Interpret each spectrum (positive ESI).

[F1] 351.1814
146.0605 210 C9H8NO+
158.0609 91 C10H8NO+
160.0771 113 C10H10NO+
187.0884 36
246.0932 64
272.0959 35
287.1180 877 C19H15N2O+
305.1284 999 C19H17N2O2+
306.1334 41
ID: Likely formula C20H22N4O2 ([M+H]+, ion C20H23N4O2+). Class: Indoles and derivatives. It comes off at 0.9 min.
Candidates for C20H22N4O2 [M+H]+, with the chance of each: NCCc1c[nH]c2ccc(O)c(-c3c(O)ccc4[nH]cc(CCN)c34)c12 0.35 | NCCc1cn(-c2c(O)ccc3[nH]cc(CCN)c23)c2ccc(O)cc12 0.08 | NCCc1c(-c2c(O)ccc3[nH]cc(CCN)c23)[nH]c2ccc(O)cc12 0.06 | other 0.51

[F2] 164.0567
90.9481 79
91.0582 99
92.0245 145 C4H2N3+
94.0402 77 C4H4N3+
96.0558 129 C4H6N3+
110.0359 72 C4H4N3O+
119.0362 102 C5H3N4+
121.0511 560 C5H5N4+
137.0459 999 C5H5N4O+
164.0568 416 C6H6N5O+ (precursor)
ID: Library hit: Pterin; C6H5N5O; [M+H]+; N=c1nc(O)c2nccnc2[nH]1. Compound class: Pteridines and derivatives. It comes off at 3.0 min.

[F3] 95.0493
54.9930 30
77.0392 37 C6H5+
95.0494 999 C6H7O+ (precursor)
ID: Ion formula C6H7O+; adduct and structure open. Possibly formed in the source. It comes off at 4.0 min.

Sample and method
Instrument: Thermo Fusion
Run type: standard
Material: metabolite standards
Data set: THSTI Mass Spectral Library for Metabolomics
